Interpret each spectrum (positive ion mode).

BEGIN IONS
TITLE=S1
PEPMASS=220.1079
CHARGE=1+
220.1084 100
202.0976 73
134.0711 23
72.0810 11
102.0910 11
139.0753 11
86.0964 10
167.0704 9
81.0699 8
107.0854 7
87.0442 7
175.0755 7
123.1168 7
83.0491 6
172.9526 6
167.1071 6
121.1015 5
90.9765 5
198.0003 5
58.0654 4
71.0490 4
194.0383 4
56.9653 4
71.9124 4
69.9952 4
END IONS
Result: Tentative composition C11H14N3O2+. Elutes at 1.7 min.
Structure candidates for C11H13N3O2 [M+H]+, most likely first: Cc1c(CO)c(C#N)c2n1CCCC(=O)N2 (in silico) (9%) | Cc1c(C#N)c2n(c1CO)CCCC(=O)N2 (in silico) (5%) | not listed (86%)
Peaks: 220.1084 C11H14N3O2+ precursor | 202.0976 C11H12N3O+ | 139.0753 C8H11O2+ | 134.0711 C7H8N3+ | 121.1015 C9H13+ | 107.0854 C8H11+ | 87.0442 C4H7O2+ | 83.0491 C5H7O+ | 81.0699 C6H9+ | 72.0810 C4H10N+ | 71.0490 C4H7O+ | 58.0654 C3H8N+

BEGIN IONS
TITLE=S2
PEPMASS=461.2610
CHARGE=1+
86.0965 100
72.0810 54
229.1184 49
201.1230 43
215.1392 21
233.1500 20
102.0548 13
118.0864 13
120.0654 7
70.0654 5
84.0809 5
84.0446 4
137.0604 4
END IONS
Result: C20H37N4O8+; most likely C20H36N4O8 as [M+H]+. No structure assigned. Elutes at 1.8 min.
Peaks: 233.1500 C10H21N2O4+ | 229.1184 C10H17N2O4+ | 215.1392 C10H19N2O3+ | 201.1230 C9H17N2O3+ | 137.0604 C8H9O2+ | 120.0654 C4H10NO3+ | 118.0864 C5H12NO2+ | 102.0548 C4H8NO2+ | 86.0965 C5H12N+ | 84.0809 C5H10N+ | 84.0446 C4H6NO+ | 72.0810 C4H10N+ | 70.0654 C4H8N+

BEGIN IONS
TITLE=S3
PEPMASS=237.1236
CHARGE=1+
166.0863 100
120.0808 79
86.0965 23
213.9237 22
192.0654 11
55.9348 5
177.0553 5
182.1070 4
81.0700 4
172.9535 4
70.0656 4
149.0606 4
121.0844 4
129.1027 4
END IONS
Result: C12H17N2O3+; most likely C12H16N2O3 as [M+H]+. No structure assigned. Likely class: Carboxylic acids and derivatives. Elutes at 1.5 min.
Structure candidates for C12H16N2O3 [M+H]+, most likely first: Ala-phe, CC(N)C(=O)NC(Cc1ccccc1)C(=O)O (26%) | beta-Ala-Phe, NCCC(=O)NC(Cc1ccccc1)C(=O)O (5%) | 2-[[2-(methylamino)acetyl]amino]-3-phenylpropanoic acid, CNCC(=O)NC(Cc1ccccc1)C(=O)O (in silico) (3%) | not listed (66%)
Peaks: 192.0654 C10H10NO3+ | 177.0553 C10H9O3+ | 166.0863 C9H12NO2+ | 149.0606 C9H9O2+ | 129.1027 C6H13N2O+ | 120.0808 C8H10N+ | 86.0965 C5H12N+ | 81.0700 C6H9+ | 70.0656 C4H8N+

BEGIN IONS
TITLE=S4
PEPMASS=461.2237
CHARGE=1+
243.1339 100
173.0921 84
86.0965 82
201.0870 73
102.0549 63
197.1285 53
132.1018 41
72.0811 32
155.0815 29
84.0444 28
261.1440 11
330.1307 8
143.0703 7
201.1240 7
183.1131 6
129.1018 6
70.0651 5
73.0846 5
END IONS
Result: C19H33N4O9+; most likely C19H32N4O9 as [M+H]+. No structure assigned. Likely class: Polypeptides. Elutes at 1.3 min.
Peaks: 261.1440 C11H21N2O5+ | 243.1339 C11H19N2O4+ | 201.1240 C9H17N2O3+ | 201.0870 C8H13N2O4+ | 197.1285 C10H17N2O2+ | 183.1131 C9H15N2O2+ | 173.0921 C7H13N2O3+ | 155.0815 C7H11N2O2+ | 143.0703 C7H11O3+ | 132.1018 C6H14NO2+ | 129.1018 C6H13N2O+ | 102.0549 C4H8NO2+ | 86.0965 C5H12N+ | 84.0444 C4H6NO+ | 72.0811 C4H10N+ | 70.0651 C4H8N+

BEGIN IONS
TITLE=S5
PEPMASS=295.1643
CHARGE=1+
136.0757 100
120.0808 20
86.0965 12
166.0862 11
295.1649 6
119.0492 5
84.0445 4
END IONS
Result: [M+H]+, C15H22N2O4, CC(C)CC(NC(=O)C(N)Cc1ccc(O)cc1)C(=O)O, H-Tyr-Leu-OH [level 2] Isomers are not excluded. (Organic acids and derivatives > Carboxylic acids and derivatives). Elutes at 1.3 min.
Peaks: 295.1649 C15H23N2O4+ precursor | 166.0862 C9H12NO2+ | 136.0757 C8H10NO+ | 120.0808 C8H10N+ | 119.0492 C8H7O+ | 86.0965 C5H12N+ | 84.0445 C4H6NO+

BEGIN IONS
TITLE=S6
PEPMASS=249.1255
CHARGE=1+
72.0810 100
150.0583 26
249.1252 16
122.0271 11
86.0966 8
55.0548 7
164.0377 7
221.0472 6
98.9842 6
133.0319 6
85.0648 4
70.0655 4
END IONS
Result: C10H21N2O3S+; most likely C10H20N2O3S as [M+H]+. No structure assigned. Elutes at 1.4 min.
Structure candidates for C10H20N2O3S [M+H]+, most likely first: CSCCC(NC(=O)C(N)C(C)C)C(=O)O (28%) | not listed (72%)
Peaks: 249.1252 C10H21N2O3S+ precursor | 164.0377 C5H10NO3S+ | 150.0583 C5H12NO2S+ | 133.0319 C5H9O2S+ | 122.0271 C3H8NO2S+ | 86.0966 C5H12N+ | 85.0648 C5H9O+ | 72.0810 C4H10N+ | 70.0655 C4H8N+ | 55.0548 C4H7+

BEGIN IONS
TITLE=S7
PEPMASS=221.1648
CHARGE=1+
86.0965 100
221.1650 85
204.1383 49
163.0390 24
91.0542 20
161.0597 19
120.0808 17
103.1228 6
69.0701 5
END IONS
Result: C13H21N2O+; most likely C13H20N2O as [M+H]+. No structure assigned. Likely class: Benzene and substituted derivatives. Elutes at 1.5 min.
Structure candidates for C13H20N2O [M+H]+, most likely first: N-(5-aminopentyl)-2-phenylacetamide, NCCCCCNC(=O)Cc1ccccc1 (in silico) (23%) | not listed (77%)
Peaks: 221.1650 C13H21N2O+ precursor | 204.1383 C13H18NO+ | 120.0808 C8H10N+ | 103.1228 C5H15N2+ | 91.0542 C7H7+ | 86.0965 C5H12N+ | 69.0701 C5H9+

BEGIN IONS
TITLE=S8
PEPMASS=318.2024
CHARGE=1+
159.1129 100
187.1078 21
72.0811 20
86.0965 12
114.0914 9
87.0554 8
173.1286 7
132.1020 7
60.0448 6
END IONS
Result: C14H28N3O5+; most likely C14H27N3O5 as [M+H]+. No structure assigned. Likely class: Carboxylic acids and derivatives. Elutes at 1.6 min.
Structure candidates for C14H27N3O5 [M+H]+, most likely first: Ser-Val-Leu, CC(C)CC(NC(=O)C(NC(=O)C(N)CO)C(C)C)C(=O)O (15%) | Ser-Val-Ile, CCC(C)C(NC(=O)C(NC(=O)C(N)CO)C(C)C)C(=O)O (12%) | not listed (73%)
Peaks: 187.1078 C8H15N2O3+ | 173.1286 C8H17N2O2+ | 159.1129 C7H15N2O2+ | 132.1020 C6H14NO2+ | 114.0914 C6H12NO+ | 87.0554 C3H7N2O+ | 86.0965 C5H12N+ | 72.0811 C4H10N+ | 60.0448 C2H6NO+

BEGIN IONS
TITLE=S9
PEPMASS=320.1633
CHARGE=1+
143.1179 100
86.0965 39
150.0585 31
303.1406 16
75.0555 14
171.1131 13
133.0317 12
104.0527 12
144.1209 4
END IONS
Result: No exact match. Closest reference: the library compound, CSCCC(NC(=O)C(N)C(C)C)C(=O)O ([M+H]+ 249.1267), shifted by +71.0371 (+C3H5NO). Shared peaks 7, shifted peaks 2. Formula C13H25N3O4S, [M+H]+. The scaffold is a hypothesis. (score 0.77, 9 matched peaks). Elutes at 1.8 min.
Peaks: 150.0585 C5H12NO2S+ | 143.1179 C7H15N2O+ | 133.0317 C5H9O2S+ | 104.0527 C4H10NS+ | 86.0965 C5H12N+

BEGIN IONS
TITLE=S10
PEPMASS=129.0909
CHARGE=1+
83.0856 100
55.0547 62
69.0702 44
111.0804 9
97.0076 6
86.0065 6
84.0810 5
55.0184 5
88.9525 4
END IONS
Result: C7H13O2+; most likely C7H12O2 as [M+H]+. No structure assigned. Likely class: Lactones. Elutes at 1.8 min.
Structure candidates for C7H12O2 [M+H]+, most likely first: CCC1CCCC(=O)O1 (4%) | 4-butan-2-yloxetan-2-one, CCC(C)C1CC(=O)O1 (4%) | CC1CCC(=O)OC1C (4%) | not listed (88%)
Peaks: 111.0804 C7H11O+ | 83.0856 C6H11+ | 69.0702 C5H9+ | 55.0547 C4H7+ | 55.0184 C3H3O+

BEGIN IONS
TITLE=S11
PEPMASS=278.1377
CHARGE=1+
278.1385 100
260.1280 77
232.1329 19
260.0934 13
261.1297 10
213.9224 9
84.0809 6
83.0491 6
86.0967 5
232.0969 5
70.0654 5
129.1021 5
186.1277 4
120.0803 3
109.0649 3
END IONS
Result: Tentative composition C15H20NO4+. Elutes at 1.7 min.
Peaks: 278.1385 C15H20NO4+ precursor | 260.1280 C15H18NO3+ | 232.1329 C14H18NO2+ | 232.0969 C13H14NO3+ | 186.1277 C13H16N+ | 120.0803 C8H10N+ | 109.0649 C7H9O+ | 86.0967 C5H12N+ | 84.0809 C5H10N+ | 83.0491 C5H7O+ | 70.0654 C4H8N+

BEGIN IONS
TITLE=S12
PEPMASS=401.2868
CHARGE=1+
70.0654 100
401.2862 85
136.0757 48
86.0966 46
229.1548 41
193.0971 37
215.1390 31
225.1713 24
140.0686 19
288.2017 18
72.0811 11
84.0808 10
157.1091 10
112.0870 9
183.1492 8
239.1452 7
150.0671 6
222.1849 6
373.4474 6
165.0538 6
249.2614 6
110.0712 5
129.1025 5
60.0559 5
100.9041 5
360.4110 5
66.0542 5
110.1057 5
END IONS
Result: C18H37N6O4+; most likely C18H36N6O4 as [M+H]+. No structure assigned. Likely class: Polypeptides. Elutes at 1.8 min.
Peaks: 401.2862 C18H37N6O4+ precursor | 288.2017 C12H26N5O3+ | 239.1452 C6H19N6O4+ | 229.1548 C11H21N2O3+ | 225.1713 C11H21N4O+ | 222.1849 C14H24NO+ | 215.1390 C10H19N2O3+ | 193.0971 C10H13N2O2+ | 183.1492 C10H19N2O+ | 165.0538 C9H9O3+ | 157.1091 C6H13N4O+ | 150.0671 C7H8N3O+ | 140.0686 C5H8N4O+• | 136.0757 C8H10NO+ | 129.1025 C6H13N2O+ | 112.0870 C5H10N3+ | 110.0712 C5H8N3+ | 86.0966 C5H12N+ | 84.0808 C5H10N+ | 72.0811 C4H10N+ | 70.0654 C4H8N+

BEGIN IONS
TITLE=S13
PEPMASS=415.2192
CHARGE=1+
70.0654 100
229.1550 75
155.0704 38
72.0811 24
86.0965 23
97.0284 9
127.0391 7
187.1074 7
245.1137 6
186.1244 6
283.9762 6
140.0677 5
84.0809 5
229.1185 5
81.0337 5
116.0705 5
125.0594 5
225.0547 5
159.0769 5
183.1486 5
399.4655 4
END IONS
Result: C18H31N4O7+; most likely C18H30N4O7 as [M+H]+. No structure assigned. Elutes at 1.6 min.
Peaks: 245.1137 C10H17N2O5+ | 229.1550 C11H21N2O3+ | 229.1185 C10H17N2O4+ | 225.0547 C14H9O3+ | 187.1074 C8H15N2O3+ | 186.1244 C8H16N3O2+ | 183.1486 C10H19N2O+ | 159.0769 C6H11N2O3+ | 155.0704 C8H11O3+ | 127.0391 C6H7O3+ | 125.0594 C7H9O2+ | 116.0705 C5H10NO2+ | 97.0284 C5H5O2+ | 86.0965 C5H12N+ | 84.0809 C5H10N+ | 81.0337 C5H5O+ | 72.0811 C4H10N+ | 70.0654 C4H8N+

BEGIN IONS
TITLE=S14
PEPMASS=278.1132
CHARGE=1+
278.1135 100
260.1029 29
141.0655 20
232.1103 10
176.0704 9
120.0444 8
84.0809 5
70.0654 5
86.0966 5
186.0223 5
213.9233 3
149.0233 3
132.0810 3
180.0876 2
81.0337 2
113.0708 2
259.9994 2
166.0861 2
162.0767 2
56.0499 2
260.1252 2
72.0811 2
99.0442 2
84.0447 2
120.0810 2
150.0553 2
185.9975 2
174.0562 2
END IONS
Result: Ion formula C13H16N3O4+; adduct and structure open. Elutes at 1.5 min.
Peaks: 278.1135 C13H16N3O4+ precursor | 260.1029 C13H14N3O3+ | 176.0704 C10H10NO2+ | 166.0861 C9H12NO2+ | 162.0767 C6H12NO4+ | 150.0553 C8H8NO2+ | 149.0233 C8H5O3+ | 141.0655 C6H9N2O2+ | 132.0810 C9H10N+ | 120.0810 C8H10N+ | 120.0444 C7H6NO+ | 113.0708 C5H9N2O+ | 99.0442 C5H7O2+ | 86.0966 C5H12N+ | 84.0809 C5H10N+ | 84.0447 C4H6NO+ | 81.0337 C5H5O+ | 72.0811 C4H10N+ | 70.0654 C4H8N+ | 56.0499 C3H6N+

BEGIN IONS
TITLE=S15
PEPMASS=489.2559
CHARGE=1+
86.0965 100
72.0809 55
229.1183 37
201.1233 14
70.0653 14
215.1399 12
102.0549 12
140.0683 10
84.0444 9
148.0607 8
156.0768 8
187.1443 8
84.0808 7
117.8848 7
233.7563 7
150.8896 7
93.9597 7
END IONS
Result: Ion formula C21H37N4O9+; adduct and structure open. Likely class: Polypeptides. Elutes at 1.8 min.
Peaks: 229.1183 C10H17N2O4+ | 215.1399 C10H19N2O3+ | 201.1233 C9H17N2O3+ | 187.1443 C9H19N2O2+ | 156.0768 C6H10N3O2+ | 148.0607 C5H10NO4+ | 140.0683 C5H8N4O+• | 102.0549 C4H8NO2+ | 86.0965 C5H12N+ | 84.0808 C5H10N+ | 84.0444 C4H6NO+ | 72.0809 C4H10N+ | 70.0653 C4H8N+

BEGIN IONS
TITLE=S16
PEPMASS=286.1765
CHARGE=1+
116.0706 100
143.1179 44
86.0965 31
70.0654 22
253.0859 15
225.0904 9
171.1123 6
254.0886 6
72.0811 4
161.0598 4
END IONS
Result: C13H24N3O4+; most likely C13H23N3O4 as [M+H]+. No structure assigned. Likely class: Carboxylic acids and derivatives. Elutes at 1.8 min.
Structure candidates for C13H23N3O4 [M+H]+, most likely first: Ala-Val-Pro, CC(N)C(=O)NC(C(=O)N1CCCC1C(=O)O)C(C)C (51%) | Val-Ala-Pro, CC(NC(=O)C(N)C(C)C)C(=O)N1CCCC1C(=O)O (4%) | CC(C)CC(N)C(=O)NCC(=O)N1CCCC1C(=O)O (4%) | not listed (41%)
Peaks: 171.1123 C8H15N2O2+ | 161.0598 C10H9O2+ | 143.1179 C7H15N2O+ | 116.0706 C5H10NO2+ | 86.0965 C5H12N+ | 72.0811 C4H10N+ | 70.0654 C4H8N+

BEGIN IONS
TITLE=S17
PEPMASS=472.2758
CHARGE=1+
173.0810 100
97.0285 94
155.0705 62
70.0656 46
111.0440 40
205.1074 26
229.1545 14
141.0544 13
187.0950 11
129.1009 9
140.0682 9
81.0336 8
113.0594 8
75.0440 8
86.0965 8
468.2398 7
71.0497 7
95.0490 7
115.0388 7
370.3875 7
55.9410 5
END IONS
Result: Ion formula C20H42NO11+; adduct and structure open. Likely class: Organooxygen compounds. Elutes at 1.6 min.
Peaks: 205.1074 C9H17O5+ | 173.0810 C8H13O4+ | 155.0705 C8H11O3+ | 141.0544 C7H9O3+ | 115.0388 C5H7O3+ | 113.0594 C6H9O2+ | 111.0440 C6H7O2+ | 97.0285 C5H5O2+ | 95.0490 C6H7O+ | 81.0336 C5H5O+ | 75.0440 C3H7O2+ | 71.0497 C4H7O+

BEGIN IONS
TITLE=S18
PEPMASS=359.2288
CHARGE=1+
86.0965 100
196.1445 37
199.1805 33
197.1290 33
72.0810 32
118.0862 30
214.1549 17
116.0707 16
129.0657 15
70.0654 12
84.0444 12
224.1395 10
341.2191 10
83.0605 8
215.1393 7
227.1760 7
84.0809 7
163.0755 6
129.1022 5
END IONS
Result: C16H31N4O5+; most likely C16H30N4O5 as [M+H]+. No structure assigned. Elutes at 1.4 min.
Structure candidates for C16H30N4O5 [M+H]+, most likely first: Gln-Leu-Val, CC(C)CC(NC(=O)C(N)CCC(N)=O)C(=O)NC(C(=O)O)C(C)C (12%) | Gln-Ile-Val, CCC(C)C(NC(=O)C(N)CCC(N)=O)C(=O)NC(C(=O)O)C(C)C (8%) | not listed (80%)
Peaks: 341.2191 C16H29N4O4+ | 227.1760 C12H23N2O2+ | 224.1395 C11H18N3O2+ | 215.1393 C10H19N2O3+ | 214.1549 C10H20N3O2+ | 199.1805 C11H23N2O+ | 197.1290 C10H17N2O2+ | 196.1445 C10H18N3O+ | 163.0755 C10H11O2+ | 129.1022 C6H13N2O+ | 129.0657 C5H9N2O2+ | 118.0862 C5H12NO2+ | 116.0707 C5H10NO2+ | 86.0965 C5H12N+ | 84.0809 C5H10N+ | 84.0444 C4H6NO+ | 83.0605 C4H7N2+ | 72.0810 C4H10N+ | 70.0654 C4H8N+

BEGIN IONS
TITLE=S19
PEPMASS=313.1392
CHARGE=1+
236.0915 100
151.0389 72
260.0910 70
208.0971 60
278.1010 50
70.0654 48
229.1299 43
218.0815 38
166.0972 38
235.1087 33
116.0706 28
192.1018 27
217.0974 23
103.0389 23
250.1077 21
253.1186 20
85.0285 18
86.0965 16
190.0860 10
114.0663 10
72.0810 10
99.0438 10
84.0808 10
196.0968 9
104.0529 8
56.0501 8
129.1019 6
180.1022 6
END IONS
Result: Ion formula C14H21N2O6+; adduct and structure open. Elutes at 1.3 min.
Peaks: 278.1010 C14H16NO5+ | 260.0910 C14H14NO4+ | 253.1186 C12H17N2O4+ | 250.1077 C13H16NO4+ | 236.0915 C12H14NO4+ | 235.1087 C12H15N2O3+ | 218.0815 C12H12NO3+ | 217.0974 C12H13N2O2+ | 208.0971 C11H14NO3+ | 196.0968 C10H14NO3+ | 192.1018 C11H14NO2+ | 190.0860 C11H12NO2+ | 180.1022 C10H14NO2+ | 151.0389 C8H7O3+ | 129.1019 C6H13N2O+ | 116.0706 C5H10NO2+ | 103.0389 C4H7O3+ | 99.0438 C5H7O2+ | 86.0965 C5H12N+ | 85.0285 C4H5O2+ | 84.0808 C5H10N+ | 72.0810 C4H10N+ | 70.0654 C4H8N+ | 56.0501 C3H6N+

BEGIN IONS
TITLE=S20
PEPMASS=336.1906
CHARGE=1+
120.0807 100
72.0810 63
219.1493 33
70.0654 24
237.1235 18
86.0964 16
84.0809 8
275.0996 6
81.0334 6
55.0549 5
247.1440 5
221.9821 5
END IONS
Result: C17H26N3O4+; most likely C17H25N3O4 as [M+H]+. No structure assigned. Elutes at 1.5 min.
Structure candidates for C17H25N3O4 [M+H]+, most likely first: Phe-Val-Ala, CC(NC(=O)C(NC(=O)C(N)Cc1ccccc1)C(C)C)C(=O)O (45%) | Phe-Ala-Val, CC(NC(=O)C(N)Cc1ccccc1)C(=O)NC(C(=O)O)C(C)C (8%) | not listed (47%)
Peaks: 247.1440 C14H19N2O2+ | 237.1235 C12H17N2O3+ | 219.1493 C13H19N2O+ | 120.0807 C8H10N+ | 86.0964 C5H12N+ | 84.0809 C5H10N+ | 81.0334 C5H5O+ | 72.0810 C4H10N+ | 70.0654 C4H8N+ | 55.0549 C4H7+

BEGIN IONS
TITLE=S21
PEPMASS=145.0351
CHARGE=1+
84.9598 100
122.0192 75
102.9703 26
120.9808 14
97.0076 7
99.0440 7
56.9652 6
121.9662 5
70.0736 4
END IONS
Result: No annotation. Elutes at 1.5 min.

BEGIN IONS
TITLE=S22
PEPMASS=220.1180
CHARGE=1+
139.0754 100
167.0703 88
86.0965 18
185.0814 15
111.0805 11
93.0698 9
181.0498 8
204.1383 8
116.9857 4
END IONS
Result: C9H18NO5+; most likely C9H14O5 as [M+NH4]+. No structure assigned. Elutes at 1.6 min.
Structure candidates for C9H14O5 [M+NH4]+, most likely first: 4-oxononanedioic acid, O=C(O)CCCCC(=O)CCC(=O)O (10%) | 5-oxononanedioic acid, O=C(O)CCCC(=O)CCCC(=O)O (5%) | not listed (85%)
Peaks: 185.0814 C9H13O4+ | 167.0703 C9H11O3+ | 139.0754 C8H11O2+ | 111.0805 C7H11O+ | 93.0698 C7H9+

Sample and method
Species: Homo sapiens
Acquired on: Q Exactive
This injection: dose: 10 mg feces; material: feces; method: C18 RP-UHPLC Q Exactive positive
Data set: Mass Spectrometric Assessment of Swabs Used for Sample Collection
Keywords: Swab, metabolomics, GNPS, feces
Repository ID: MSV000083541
